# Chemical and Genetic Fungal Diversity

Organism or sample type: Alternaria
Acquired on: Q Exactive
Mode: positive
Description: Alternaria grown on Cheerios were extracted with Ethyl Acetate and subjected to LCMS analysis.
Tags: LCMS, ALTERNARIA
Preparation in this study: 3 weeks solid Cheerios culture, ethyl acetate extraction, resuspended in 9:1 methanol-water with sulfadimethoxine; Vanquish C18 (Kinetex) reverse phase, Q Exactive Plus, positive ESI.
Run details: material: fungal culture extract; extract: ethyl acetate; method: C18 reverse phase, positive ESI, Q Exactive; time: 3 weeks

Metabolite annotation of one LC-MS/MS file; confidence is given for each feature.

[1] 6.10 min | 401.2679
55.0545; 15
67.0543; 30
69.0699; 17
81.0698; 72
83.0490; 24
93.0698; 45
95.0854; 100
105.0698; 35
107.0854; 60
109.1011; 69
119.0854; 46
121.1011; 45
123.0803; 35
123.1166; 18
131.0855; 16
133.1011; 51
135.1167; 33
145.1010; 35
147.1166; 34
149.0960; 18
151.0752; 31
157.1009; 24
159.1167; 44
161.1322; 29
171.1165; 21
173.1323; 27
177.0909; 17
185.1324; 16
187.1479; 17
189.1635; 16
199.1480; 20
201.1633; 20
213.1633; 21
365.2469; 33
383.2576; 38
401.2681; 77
The ion is C25H37O4+.
Fragment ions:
  m/z 401.2681 precursor
  m/z 383.2576 C25H35O3+
  m/z 365.2469 C25H33O2+
  m/z 213.1633 C16H21+
  m/z 201.1633 C15H21+
  m/z 199.1480 C15H19+
  m/z 189.1635 C14H21+
  m/z 187.1479 C14H19+
  m/z 185.1324 C14H17+
  m/z 177.0909 C11H13O2+
  m/z 173.1323 C13H17+
  m/z 171.1165 C13H15+
  m/z 161.1322 C12H17+
  m/z 159.1167 C12H15+
  m/z 157.1009 C12H13+
  m/z 151.0752 C9H11O2+
  m/z 149.0960 C10H13O+
  m/z 147.1166 C11H15+
  m/z 145.1010 C11H13+
  m/z 135.1167 C10H15+
  m/z 133.1011 C10H13+
  m/z 131.0855 C10H11+
  m/z 123.1166 C9H15+
  m/z 123.0803 C8H11O+
  m/z 119.0854 C9H11+
  m/z 109.1011 C8H13+
  m/z 107.0854 C8H11+
  m/z 105.0698 C8H9+
  m/z 95.0854 C7H11+
  m/z 93.0698 C7H9+
  m/z 83.0490 C5H7O+
  m/z 81.0698 C6H9+
  m/z 69.0699 C5H9+
  m/z 67.0543 C5H7+
  m/z 55.0545 C4H7+

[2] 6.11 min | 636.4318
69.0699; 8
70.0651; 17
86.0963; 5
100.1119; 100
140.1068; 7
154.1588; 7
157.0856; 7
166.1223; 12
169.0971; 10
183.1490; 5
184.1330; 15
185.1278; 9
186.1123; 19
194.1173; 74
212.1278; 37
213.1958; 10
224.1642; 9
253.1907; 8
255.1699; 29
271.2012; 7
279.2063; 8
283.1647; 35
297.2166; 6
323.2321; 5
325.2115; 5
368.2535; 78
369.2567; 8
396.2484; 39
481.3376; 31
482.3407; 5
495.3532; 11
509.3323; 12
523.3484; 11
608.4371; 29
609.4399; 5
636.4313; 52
Likely formula C33H57N5O7 ([M+H]+, ion C33H58N5O7+). Class: Peptidomimetics.
Fragment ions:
  m/z 636.4313 precursor
  m/z 608.4371 C32H58N5O6+
  m/z 523.3484 C27H47N4O6+
  m/z 509.3323 C26H45N4O6+
  m/z 495.3532 C26H47N4O5+
  m/z 481.3376 C25H45N4O5+
  m/z 396.2484 C20H34N3O5+
  m/z 368.2535 C19H34N3O4+
  m/z 325.2115 C17H29N2O4+
  m/z 323.2321 C18H31N2O3+
  m/z 297.2166 C16H29N2O3+
  m/z 283.1647 C14H23N2O4+
  m/z 279.2063 C16H27N2O2+
  m/z 271.2012 C14H27N2O3+
  m/z 255.1699 C13H23N2O3+
  m/z 253.1907 C14H25N2O2+
  m/z 224.1642 C13H22NO2+
  m/z 213.1958 C12H25N2O+
  m/z 212.1278 C11H18NO3+
  m/z 194.1173 C11H16NO2+
  m/z 186.1123 C9H16NO3+
  m/z 185.1278 C9H17N2O2+
  m/z 184.1330 C10H18NO2+
  m/z 183.1490 C10H19N2O+
  m/z 169.0971 C8H13N2O2+
  m/z 166.1223 C10H16NO+
  m/z 157.0856 C8H13O3+
  m/z 154.1588 C10H20N+
  m/z 140.1068 C8H14NO+
  m/z 100.1119 C6H14N+
  m/z 86.0963 C5H12N+
  m/z 70.0651 C4H8N+
  m/z 69.0699 C5H9+

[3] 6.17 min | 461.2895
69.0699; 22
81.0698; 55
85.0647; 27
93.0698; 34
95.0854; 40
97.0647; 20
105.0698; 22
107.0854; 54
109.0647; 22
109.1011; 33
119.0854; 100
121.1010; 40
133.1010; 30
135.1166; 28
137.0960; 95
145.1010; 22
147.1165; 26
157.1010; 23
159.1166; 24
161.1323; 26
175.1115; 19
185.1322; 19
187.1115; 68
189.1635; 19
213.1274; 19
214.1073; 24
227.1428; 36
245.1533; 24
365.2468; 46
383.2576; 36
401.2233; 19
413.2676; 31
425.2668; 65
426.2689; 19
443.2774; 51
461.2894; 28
The ion is C27H41O6+.
Fragment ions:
  m/z 461.2894 precursor
  m/z 443.2774 C27H39O5+
  m/z 425.2668 C27H37O4+
  m/z 413.2676 C26H37O4+
  m/z 383.2576 C25H35O3+
  m/z 365.2468 C25H33O2+
  m/z 245.1533 C16H21O2+
  m/z 227.1428 C16H19O+
  m/z 213.1274 C15H17O+
  m/z 189.1635 C14H21+
  m/z 187.1115 C13H15O+
  m/z 185.1322 C14H17+
  m/z 175.1115 C12H15O+
  m/z 161.1323 C12H17+
  m/z 159.1166 C12H15+
  m/z 157.1010 C12H13+
  m/z 147.1165 C11H15+
  m/z 145.1010 C11H13+
  m/z 137.0960 C9H13O+
  m/z 135.1166 C10H15+
  m/z 133.1010 C10H13+
  m/z 119.0854 C9H11+
  m/z 109.1011 C8H13+
  m/z 109.0647 C7H9O+
  m/z 107.0854 C8H11+
  m/z 105.0698 C8H9+
  m/z 97.0647 C6H9O+
  m/z 95.0854 C7H11+
  m/z 93.0698 C7H9+
  m/z 85.0647 C5H9O+
  m/z 81.0698 C6H9+
  m/z 69.0699 C5H9+

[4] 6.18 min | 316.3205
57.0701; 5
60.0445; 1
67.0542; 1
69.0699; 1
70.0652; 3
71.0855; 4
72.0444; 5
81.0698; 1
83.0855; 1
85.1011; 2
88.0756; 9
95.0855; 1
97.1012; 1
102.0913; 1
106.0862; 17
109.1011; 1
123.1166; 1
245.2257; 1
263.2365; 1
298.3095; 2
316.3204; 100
The ion is C19H42NO2+.
Fragment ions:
  m/z 316.3204 precursor
  m/z 298.3095 C19H40NO+
  m/z 109.1011 C8H13+
  m/z 97.1012 C7H13+
  m/z 95.0855 C7H11+
  m/z 85.1011 C6H13+
  m/z 83.0855 C6H11+
  m/z 81.0698 C6H9+
  m/z 71.0855 C5H11+
  m/z 69.0699 C5H9+
  m/z 57.0701 C4H9+

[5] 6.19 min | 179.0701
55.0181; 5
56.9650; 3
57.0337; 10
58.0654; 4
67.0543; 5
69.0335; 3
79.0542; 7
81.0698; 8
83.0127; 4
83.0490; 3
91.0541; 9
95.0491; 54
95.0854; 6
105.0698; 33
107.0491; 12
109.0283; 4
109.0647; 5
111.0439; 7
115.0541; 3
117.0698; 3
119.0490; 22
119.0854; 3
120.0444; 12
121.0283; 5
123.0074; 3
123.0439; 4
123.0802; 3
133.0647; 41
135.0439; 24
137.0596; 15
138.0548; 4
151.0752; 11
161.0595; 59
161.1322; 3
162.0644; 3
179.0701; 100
Likely formula C10H10O3 ([M+H]+, ion C10H11O3+).
Fragment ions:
  m/z 179.0701 precursor
  m/z 161.0595 C10H9O2+
  m/z 151.0752 C9H11O2+
  m/z 137.0596 C8H9O2+
  m/z 135.0439 C8H7O2+
  m/z 133.0647 C9H9O+
  m/z 123.0802 C8H11O+
  m/z 123.0439 C7H7O2+
  m/z 121.0283 C7H5O2+
  m/z 119.0490 C8H7O+
  m/z 117.0698 C9H9+
  m/z 115.0541 C9H7+
  m/z 111.0439 C6H7O2+
  m/z 109.0647 C7H9O+
  m/z 109.0283 C6H5O2+
  m/z 107.0491 C7H7O+
  m/z 105.0698 C8H9+
  m/z 95.0854 C7H11+
  m/z 95.0491 C6H7O+
  m/z 91.0541 C7H7+
  m/z 83.0490 C5H7O+
  m/z 83.0127 C4H3O2+
  m/z 81.0698 C6H9+
  m/z 79.0542 C6H7+
  m/z 69.0335 C4H5O+
  m/z 67.0543 C5H7+
  m/z 57.0337 C3H5O+
  m/z 55.0181 C3H3O+

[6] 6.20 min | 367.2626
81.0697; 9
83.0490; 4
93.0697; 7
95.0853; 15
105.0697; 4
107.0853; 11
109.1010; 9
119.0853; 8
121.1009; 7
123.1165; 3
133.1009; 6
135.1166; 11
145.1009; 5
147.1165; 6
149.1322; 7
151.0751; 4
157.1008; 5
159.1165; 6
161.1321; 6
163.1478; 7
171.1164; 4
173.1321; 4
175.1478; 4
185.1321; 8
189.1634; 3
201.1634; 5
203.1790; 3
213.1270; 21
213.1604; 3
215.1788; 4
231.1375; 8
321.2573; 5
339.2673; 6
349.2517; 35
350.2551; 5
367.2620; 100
The ion is C25H35O2+. Class: Prenol lipids.
Fragment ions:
  m/z 367.2620 precursor
  m/z 349.2517 C25H33O+
  m/z 339.2673 C24H35O+
  m/z 321.2573 C24H33+
  m/z 231.1375 C15H19O2+
  m/z 215.1788 C16H23+
  m/z 213.1270 C15H17O+
  m/z 203.1790 C15H23+
  m/z 201.1634 C15H21+
  m/z 189.1634 C14H21+
  m/z 185.1321 C14H17+
  m/z 175.1478 C13H19+
  m/z 173.1321 C13H17+
  m/z 171.1164 C13H15+
  m/z 163.1478 C12H19+
  m/z 161.1321 C12H17+
  m/z 159.1165 C12H15+
  m/z 157.1008 C12H13+
  m/z 151.0751 C9H11O2+
  m/z 149.1322 C11H17+
  m/z 147.1165 C11H15+
  m/z 145.1009 C11H13+
  m/z 135.1166 C10H15+
  m/z 133.1009 C10H13+
  m/z 123.1165 C9H15+
  m/z 119.0853 C9H11+
  m/z 109.1010 C8H13+
  m/z 107.0853 C8H11+
  m/z 105.0697 C8H9+
  m/z 95.0853 C7H11+
  m/z 93.0697 C7H9+
  m/z 83.0490 C5H7O+
  m/z 81.0697 C6H9+

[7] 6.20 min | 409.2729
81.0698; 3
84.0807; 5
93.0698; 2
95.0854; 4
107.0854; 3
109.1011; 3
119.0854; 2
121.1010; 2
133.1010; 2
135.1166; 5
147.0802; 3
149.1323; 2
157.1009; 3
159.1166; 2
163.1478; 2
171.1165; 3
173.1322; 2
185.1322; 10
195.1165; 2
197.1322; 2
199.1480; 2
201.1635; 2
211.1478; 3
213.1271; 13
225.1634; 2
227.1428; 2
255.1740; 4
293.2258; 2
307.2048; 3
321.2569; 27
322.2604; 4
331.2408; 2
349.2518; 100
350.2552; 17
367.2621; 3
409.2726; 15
The ion is C27H37O3+.
Fragment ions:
  m/z 409.2726 precursor
  m/z 349.2518 C25H33O+
  m/z 321.2569 C24H33+
  m/z 255.1740 C18H23O+
  m/z 213.1271 C15H17O+
  m/z 185.1322 C14H17+
  m/z 135.1166 C10H15+
  m/z 95.0854 C7H11+

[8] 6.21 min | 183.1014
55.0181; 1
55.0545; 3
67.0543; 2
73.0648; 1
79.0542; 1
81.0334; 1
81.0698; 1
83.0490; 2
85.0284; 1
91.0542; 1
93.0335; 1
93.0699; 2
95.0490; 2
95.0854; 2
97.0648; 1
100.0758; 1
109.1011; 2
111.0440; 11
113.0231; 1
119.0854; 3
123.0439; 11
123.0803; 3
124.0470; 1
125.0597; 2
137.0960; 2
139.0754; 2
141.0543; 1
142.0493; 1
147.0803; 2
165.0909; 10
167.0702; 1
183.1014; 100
The ion is C10H15O3+.
Fragment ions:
  m/z 183.1014 precursor
  m/z 167.0702 C9H11O3+
  m/z 165.0909 C10H13O2+
  m/z 147.0803 C10H11O+
  m/z 141.0543 C7H9O3+
  m/z 139.0754 C8H11O2+
  m/z 137.0960 C9H13O+
  m/z 125.0597 C7H9O2+
  m/z 123.0803 C8H11O+
  m/z 123.0439 C7H7O2+
  m/z 119.0854 C9H11+
  m/z 113.0231 C5H5O3+
  m/z 111.0440 C6H7O2+
  m/z 109.1011 C8H13+
  m/z 97.0648 C6H9O+
  m/z 95.0854 C7H11+
  m/z 95.0490 C6H7O+
  m/z 93.0699 C7H9+
  m/z 93.0335 C6H5O+
  m/z 91.0542 C7H7+
  m/z 85.0284 C4H5O2+
  m/z 83.0490 C5H7O+
  m/z 81.0698 C6H9+
  m/z 81.0334 C5H5O+
  m/z 79.0542 C6H7+
  m/z 73.0648 C4H9O+
  m/z 67.0543 C5H7+
  m/z 55.0545 C4H7+
  m/z 55.0181 C3H3O+

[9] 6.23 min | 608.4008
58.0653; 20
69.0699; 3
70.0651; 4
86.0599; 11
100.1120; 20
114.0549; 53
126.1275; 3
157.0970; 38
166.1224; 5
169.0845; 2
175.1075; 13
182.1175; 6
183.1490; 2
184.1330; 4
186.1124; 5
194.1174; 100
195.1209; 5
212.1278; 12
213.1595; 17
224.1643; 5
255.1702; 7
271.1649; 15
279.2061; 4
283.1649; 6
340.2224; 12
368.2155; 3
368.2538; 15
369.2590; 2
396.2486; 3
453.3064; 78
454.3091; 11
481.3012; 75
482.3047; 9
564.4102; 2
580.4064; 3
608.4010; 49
Likely formula C31H53N5O7 ([M+H]+, ion C31H54N5O7+). Class: Peptidomimetics.
Fragment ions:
  m/z 608.4010 precursor
  m/z 481.3012 C24H41N4O6+
  m/z 453.3064 C23H41N4O5+
  m/z 368.2538 C19H34N3O4+
  m/z 340.2224 C17H30N3O4+
  m/z 283.1649 C14H23N2O4+
  m/z 271.1649 C13H23N2O4+
  m/z 255.1702 C13H23N2O3+
  m/z 224.1643 C13H22NO2+
  m/z 213.1595 C11H21N2O2+
  m/z 212.1278 C11H18NO3+
  m/z 194.1174 C11H16NO2+
  m/z 186.1124 C9H16NO3+
  m/z 184.1330 C10H18NO2+
  m/z 182.1175 C10H16NO2+
  m/z 175.1075 C7H15N2O3+
  m/z 166.1224 C10H16NO+
  m/z 157.0970 C7H13N2O2+
  m/z 114.0549 C5H8NO2+
  m/z 100.1120 C6H14N+
  m/z 86.0599 C4H8NO+
  m/z 70.0651 C4H8N+
  m/z 58.0653 C3H8N+
Ranked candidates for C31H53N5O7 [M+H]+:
  0.07 CCC(C)C1NC(=O)C2CCCN2C(=O)C(C(C)CC)OC(=O)CCNC(=O)C(C)N(C)C(=O)C(C(C)CC)N(C)C1=O
  0.06 CCC(C)C1N=C(O)C2CCCN2C(=O)C(CC(C)C)OC(=O)CCN=C(O)C(C)N(C)C(=O)C(C(C)CC)N(C)C1=O
  0.87 something else

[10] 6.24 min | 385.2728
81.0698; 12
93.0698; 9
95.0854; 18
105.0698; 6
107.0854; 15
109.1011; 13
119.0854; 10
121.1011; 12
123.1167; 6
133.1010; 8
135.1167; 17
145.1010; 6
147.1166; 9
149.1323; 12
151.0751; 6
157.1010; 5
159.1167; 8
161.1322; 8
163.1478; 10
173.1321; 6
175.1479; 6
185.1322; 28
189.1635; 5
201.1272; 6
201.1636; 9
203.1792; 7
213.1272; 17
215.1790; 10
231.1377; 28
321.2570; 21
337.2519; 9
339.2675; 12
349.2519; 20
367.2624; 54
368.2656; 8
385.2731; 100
The ion is C25H37O3+.
Fragment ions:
  m/z 385.2731 precursor
  m/z 367.2624 C25H35O2+
  m/z 349.2519 C25H33O+
  m/z 339.2675 C24H35O+
  m/z 337.2519 C24H33O+
  m/z 321.2570 C24H33+
  m/z 231.1377 C15H19O2+
  m/z 215.1790 C16H23+
  m/z 213.1272 C15H17O+
  m/z 203.1792 C15H23+
  m/z 201.1636 C15H21+
  m/z 201.1272 C14H17O+
  m/z 189.1635 C14H21+
  m/z 185.1322 C14H17+
  m/z 175.1479 C13H19+
  m/z 173.1321 C13H17+
  m/z 163.1478 C12H19+
  m/z 161.1322 C12H17+
  m/z 159.1167 C12H15+
  m/z 157.1010 C12H13+
  m/z 151.0751 C9H11O2+
  m/z 149.1323 C11H17+
  m/z 147.1166 C11H15+
  m/z 145.1010 C11H13+
  m/z 135.1167 C10H15+
  m/z 133.1010 C10H13+
  m/z 123.1167 C9H15+
  m/z 119.0854 C9H11+
  m/z 109.1011 C8H13+
  m/z 107.0854 C8H11+
  m/z 105.0698 C8H9+
  m/z 95.0854 C7H11+
  m/z 93.0698 C7H9+
  m/z 81.0698 C6H9+

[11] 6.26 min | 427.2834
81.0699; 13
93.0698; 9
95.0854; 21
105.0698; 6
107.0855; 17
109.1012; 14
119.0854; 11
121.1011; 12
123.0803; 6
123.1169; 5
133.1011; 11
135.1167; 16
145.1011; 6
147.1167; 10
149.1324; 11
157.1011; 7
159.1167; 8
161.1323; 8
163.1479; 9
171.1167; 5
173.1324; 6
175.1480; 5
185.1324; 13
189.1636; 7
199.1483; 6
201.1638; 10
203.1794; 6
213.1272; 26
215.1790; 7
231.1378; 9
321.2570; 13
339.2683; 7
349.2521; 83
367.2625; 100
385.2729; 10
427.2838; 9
The ion is C27H39O4+.
Fragment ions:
  m/z 427.2838 precursor
  m/z 385.2729 C25H37O3+
  m/z 367.2625 C25H35O2+
  m/z 349.2521 C25H33O+
  m/z 339.2683 C24H35O+
  m/z 321.2570 C24H33+
  m/z 231.1378 C15H19O2+
  m/z 215.1790 C16H23+
  m/z 213.1272 C15H17O+
  m/z 203.1794 C15H23+
  m/z 201.1638 C15H21+
  m/z 199.1483 C15H19+
  m/z 189.1636 C14H21+
  m/z 185.1324 C14H17+
  m/z 175.1480 C13H19+
  m/z 173.1324 C13H17+
  m/z 171.1167 C13H15+
  m/z 163.1479 C12H19+
  m/z 161.1323 C12H17+
  m/z 159.1167 C12H15+
  m/z 157.1011 C12H13+
  m/z 149.1324 C11H17+
  m/z 147.1167 C11H15+
  m/z 145.1011 C11H13+
  m/z 135.1167 C10H15+
  m/z 133.1011 C10H13+
  m/z 123.1169 C9H15+
  m/z 123.0803 C8H11O+
  m/z 119.0854 C9H11+
  m/z 109.1012 C8H13+
  m/z 107.0855 C8H11+
  m/z 105.0698 C8H9+
  m/z 95.0854 C7H11+
  m/z 93.0698 C7H9+
  m/z 81.0699 C6H9+

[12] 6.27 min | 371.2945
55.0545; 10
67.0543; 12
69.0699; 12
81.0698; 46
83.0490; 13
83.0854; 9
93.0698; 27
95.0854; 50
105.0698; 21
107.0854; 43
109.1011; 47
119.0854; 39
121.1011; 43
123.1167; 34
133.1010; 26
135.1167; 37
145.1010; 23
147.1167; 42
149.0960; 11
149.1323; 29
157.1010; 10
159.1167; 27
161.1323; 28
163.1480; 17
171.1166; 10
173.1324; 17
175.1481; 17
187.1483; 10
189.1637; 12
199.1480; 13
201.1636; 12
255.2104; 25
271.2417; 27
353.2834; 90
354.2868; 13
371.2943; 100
The ion is C25H39O2+.
Fragment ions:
  m/z 371.2943 precursor
  m/z 353.2834 C25H37O+
  m/z 271.2417 C20H31+
  m/z 255.2104 C19H27+
  m/z 201.1636 C15H21+
  m/z 199.1480 C15H19+
  m/z 189.1637 C14H21+
  m/z 187.1483 C14H19+
  m/z 175.1481 C13H19+
  m/z 173.1324 C13H17+
  m/z 171.1166 C13H15+
  m/z 163.1480 C12H19+
  m/z 161.1323 C12H17+
  m/z 159.1167 C12H15+
  m/z 157.1010 C12H13+
  m/z 149.1323 C11H17+
  m/z 149.0960 C10H13O+
  m/z 147.1167 C11H15+
  m/z 145.1010 C11H13+
  m/z 135.1167 C10H15+
  m/z 133.1010 C10H13+
  m/z 123.1167 C9H15+
  m/z 119.0854 C9H11+
  m/z 109.1011 C8H13+
  m/z 107.0854 C8H11+
  m/z 105.0698 C8H9+
  m/z 95.0854 C7H11+
  m/z 93.0698 C7H9+
  m/z 83.0854 C6H11+
  m/z 83.0490 C5H7O+
  m/z 81.0698 C6H9+
  m/z 69.0699 C5H9+
  m/z 67.0543 C5H7+
  m/z 55.0545 C4H7+

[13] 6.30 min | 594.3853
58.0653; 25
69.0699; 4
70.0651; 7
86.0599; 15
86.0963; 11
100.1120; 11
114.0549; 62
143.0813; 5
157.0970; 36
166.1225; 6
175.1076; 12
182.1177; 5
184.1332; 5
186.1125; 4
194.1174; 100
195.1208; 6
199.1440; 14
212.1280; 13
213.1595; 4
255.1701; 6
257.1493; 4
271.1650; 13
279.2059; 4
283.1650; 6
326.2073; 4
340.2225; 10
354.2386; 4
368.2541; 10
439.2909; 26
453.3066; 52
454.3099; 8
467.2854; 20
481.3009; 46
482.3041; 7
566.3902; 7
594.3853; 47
Likely formula C30H51N5O7 ([M+H]+, ion C30H52N5O7+). Class: Peptidomimetics.
Fragment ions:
  m/z 594.3853 precursor
  m/z 566.3902 C29H52N5O6+
  m/z 481.3009 C24H41N4O6+
  m/z 467.2854 C23H39N4O6+
  m/z 453.3066 C23H41N4O5+
  m/z 439.2909 C22H39N4O5+
  m/z 368.2541 C19H34N3O4+
  m/z 340.2225 C17H30N3O4+
  m/z 283.1650 C14H23N2O4+
  m/z 271.1650 C13H23N2O4+
  m/z 257.1493 C12H21N2O4+
  m/z 255.1701 C13H23N2O3+
  m/z 213.1595 C11H21N2O2+
  m/z 212.1280 C11H18NO3+
  m/z 199.1440 C10H19N2O2+
  m/z 194.1174 C11H16NO2+
  m/z 184.1332 C10H18NO2+
  m/z 182.1177 C10H16NO2+
  m/z 175.1076 C7H15N2O3+
  m/z 166.1225 C10H16NO+
  m/z 157.0970 C7H13N2O2+
  m/z 143.0813 C6H11N2O2+
  m/z 114.0549 C5H8NO2+
  m/z 100.1120 C6H14N+
  m/z 86.0963 C5H12N+
  m/z 86.0599 C4H8NO+
  m/z 70.0651 C4H8N+
  m/z 58.0653 C3H8N+
Ranked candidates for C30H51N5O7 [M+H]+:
  0.10 Destruxin B, CCC(C)C1N=C(O)C2CCCN2C(=O)C(CC(C)C)OC(=O)CCN=C(O)C(C)N(C)C(=O)C(C(C)C)N(C)C1=O
  0.05 Bursaphelocide-B, CCC(C)C1N=C(O)C2CCCN2C(=O)C(C(C)CC)OC(=O)CCN=C(O)C(C)N(C)C(=O)C(C(C)C)N(C)C1=O
  0.85 something else

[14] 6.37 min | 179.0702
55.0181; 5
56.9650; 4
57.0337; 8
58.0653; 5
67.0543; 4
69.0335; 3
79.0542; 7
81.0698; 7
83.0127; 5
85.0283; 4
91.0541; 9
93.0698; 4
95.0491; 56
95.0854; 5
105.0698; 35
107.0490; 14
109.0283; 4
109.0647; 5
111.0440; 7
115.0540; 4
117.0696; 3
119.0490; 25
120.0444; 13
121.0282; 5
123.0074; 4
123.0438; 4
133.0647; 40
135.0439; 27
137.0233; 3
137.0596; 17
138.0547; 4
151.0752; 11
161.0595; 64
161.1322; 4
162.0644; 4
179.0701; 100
Likely formula C10H10O3 ([M+H]+, ion C10H11O3+).
Fragment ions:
  m/z 179.0701 precursor
  m/z 161.0595 C10H9O2+
  m/z 151.0752 C9H11O2+
  m/z 137.0596 C8H9O2+
  m/z 137.0233 C7H5O3+
  m/z 135.0439 C8H7O2+
  m/z 133.0647 C9H9O+
  m/z 123.0438 C7H7O2+
  m/z 121.0282 C7H5O2+
  m/z 119.0490 C8H7O+
  m/z 117.0696 C9H9+
  m/z 115.0540 C9H7+
  m/z 111.0440 C6H7O2+
  m/z 109.0647 C7H9O+
  m/z 109.0283 C6H5O2+
  m/z 107.0490 C7H7O+
  m/z 105.0698 C8H9+
  m/z 95.0854 C7H11+
  m/z 95.0491 C6H7O+
  m/z 93.0698 C7H9+
  m/z 91.0541 C7H7+
  m/z 85.0283 C4H5O2+
  m/z 83.0127 C4H3O2+
  m/z 81.0698 C6H9+
  m/z 79.0542 C6H7+
  m/z 69.0335 C4H5O+
  m/z 67.0543 C5H7+
  m/z 57.0337 C3H5O+
  m/z 55.0181 C3H3O+

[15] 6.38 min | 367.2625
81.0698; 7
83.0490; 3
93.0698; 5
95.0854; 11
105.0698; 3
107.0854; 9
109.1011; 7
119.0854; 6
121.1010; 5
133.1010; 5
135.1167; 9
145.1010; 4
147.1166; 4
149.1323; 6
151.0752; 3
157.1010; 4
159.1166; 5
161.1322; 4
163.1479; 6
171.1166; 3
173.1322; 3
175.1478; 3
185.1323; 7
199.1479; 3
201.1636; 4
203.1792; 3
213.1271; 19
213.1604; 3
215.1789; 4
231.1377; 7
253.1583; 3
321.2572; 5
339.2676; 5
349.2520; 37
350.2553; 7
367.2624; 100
The ion is C25H35O2+. Class: Prenol lipids.
Fragment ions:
  m/z 367.2624 precursor
  m/z 349.2520 C25H33O+
  m/z 339.2676 C24H35O+
  m/z 321.2572 C24H33+
  m/z 253.1583 C18H21O+
  m/z 231.1377 C15H19O2+
  m/z 215.1789 C16H23+
  m/z 213.1271 C15H17O+
  m/z 203.1792 C15H23+
  m/z 201.1636 C15H21+
  m/z 199.1479 C15H19+
  m/z 185.1323 C14H17+
  m/z 175.1478 C13H19+
  m/z 173.1322 C13H17+
  m/z 171.1166 C13H15+
  m/z 163.1479 C12H19+
  m/z 161.1322 C12H17+
  m/z 159.1166 C12H15+
  m/z 157.1010 C12H13+
  m/z 151.0752 C9H11O2+
  m/z 149.1323 C11H17+
  m/z 147.1166 C11H15+
  m/z 145.1010 C11H13+
  m/z 135.1167 C10H15+
  m/z 133.1010 C10H13+
  m/z 119.0854 C9H11+
  m/z 109.1011 C8H13+
  m/z 107.0854 C8H11+
  m/z 105.0698 C8H9+
  m/z 95.0854 C7H11+
  m/z 93.0698 C7H9+
  m/z 83.0490 C5H7O+
  m/z 81.0698 C6H9+

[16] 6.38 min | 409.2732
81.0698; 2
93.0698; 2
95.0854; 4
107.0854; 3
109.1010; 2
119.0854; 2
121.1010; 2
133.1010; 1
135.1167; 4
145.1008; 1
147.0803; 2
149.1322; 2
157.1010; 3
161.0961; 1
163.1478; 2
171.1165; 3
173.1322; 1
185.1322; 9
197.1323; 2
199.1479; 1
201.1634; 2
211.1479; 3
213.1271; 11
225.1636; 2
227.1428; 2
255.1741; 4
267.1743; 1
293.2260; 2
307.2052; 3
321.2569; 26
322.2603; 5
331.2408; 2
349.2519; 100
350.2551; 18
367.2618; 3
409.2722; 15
The ion is C27H37O3+.
Fragment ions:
  m/z 409.2722 precursor
  m/z 349.2519 C25H33O+
  m/z 321.2569 C24H33+
  m/z 255.1741 C18H23O+
  m/z 213.1271 C15H17O+
  m/z 185.1322 C14H17+
  m/z 135.1167 C10H15+

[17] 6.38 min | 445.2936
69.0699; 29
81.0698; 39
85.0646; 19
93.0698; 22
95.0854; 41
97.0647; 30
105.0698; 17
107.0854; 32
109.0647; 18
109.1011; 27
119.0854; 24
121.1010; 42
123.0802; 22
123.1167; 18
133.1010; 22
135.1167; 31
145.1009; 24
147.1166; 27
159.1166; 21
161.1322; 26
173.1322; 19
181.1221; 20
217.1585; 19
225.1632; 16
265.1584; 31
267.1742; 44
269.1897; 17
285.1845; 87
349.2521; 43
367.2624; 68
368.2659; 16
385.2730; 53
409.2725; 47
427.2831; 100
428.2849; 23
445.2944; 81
The ion is C27H41O5+.
Fragment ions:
  m/z 445.2944 precursor
  m/z 427.2831 C27H39O4+
  m/z 409.2725 C27H37O3+
  m/z 385.2730 C25H37O3+
  m/z 367.2624 C25H35O2+
  m/z 349.2521 C25H33O+
  m/z 285.1845 C19H25O2+
  m/z 269.1897 C19H25O+
  m/z 267.1742 C19H23O+
  m/z 225.1632 C17H21+
  m/z 217.1585 C15H21O+
  m/z 181.1221 C11H17O2+
  m/z 173.1322 C13H17+
  m/z 161.1322 C12H17+
  m/z 159.1166 C12H15+
  m/z 147.1166 C11H15+
  m/z 145.1009 C11H13+
  m/z 135.1167 C10H15+
  m/z 133.1010 C10H13+
  m/z 123.1167 C9H15+
  m/z 123.0802 C8H11O+
  m/z 119.0854 C9H11+
  m/z 109.1011 C8H13+
  m/z 109.0647 C7H9O+
  m/z 107.0854 C8H11+
  m/z 105.0698 C8H9+
  m/z 97.0647 C6H9O+
  m/z 95.0854 C7H11+
  m/z 93.0698 C7H9+
  m/z 85.0646 C5H9O+
  m/z 81.0698 C6H9+
  m/z 69.0699 C5H9+

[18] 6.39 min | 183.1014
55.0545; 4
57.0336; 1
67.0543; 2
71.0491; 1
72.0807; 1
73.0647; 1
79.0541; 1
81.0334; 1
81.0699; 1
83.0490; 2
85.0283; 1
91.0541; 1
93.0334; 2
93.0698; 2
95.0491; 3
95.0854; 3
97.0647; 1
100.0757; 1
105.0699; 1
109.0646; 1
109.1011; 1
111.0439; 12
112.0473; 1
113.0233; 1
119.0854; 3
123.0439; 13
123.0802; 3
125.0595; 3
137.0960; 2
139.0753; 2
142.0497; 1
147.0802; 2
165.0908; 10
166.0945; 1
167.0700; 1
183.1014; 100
Likely formula C10H14O3 ([M+H]+, ion C10H15O3+).
Fragment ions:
  m/z 183.1014 precursor
  m/z 167.0700 C9H11O3+
  m/z 165.0908 C10H13O2+
  m/z 147.0802 C10H11O+
  m/z 139.0753 C8H11O2+
  m/z 137.0960 C9H13O+
  m/z 125.0595 C7H9O2+
  m/z 123.0802 C8H11O+
  m/z 123.0439 C7H7O2+
  m/z 119.0854 C9H11+
  m/z 113.0233 C5H5O3+
  m/z 111.0439 C6H7O2+
  m/z 109.1011 C8H13+
  m/z 109.0646 C7H9O+
  m/z 105.0699 C8H9+
  m/z 97.0647 C6H9O+
  m/z 95.0854 C7H11+
  m/z 95.0491 C6H7O+
  m/z 93.0698 C7H9+
  m/z 93.0334 C6H5O+
  m/z 91.0541 C7H7+
  m/z 83.0490 C5H7O+
  m/z 81.0699 C6H9+
  m/z 81.0334 C5H5O+
  m/z 79.0541 C6H7+
  m/z 73.0647 C4H9O+
  m/z 71.0491 C4H7O+
  m/z 67.0543 C5H7+
  m/z 57.0336 C3H5O+
  m/z 55.0545 C4H7+
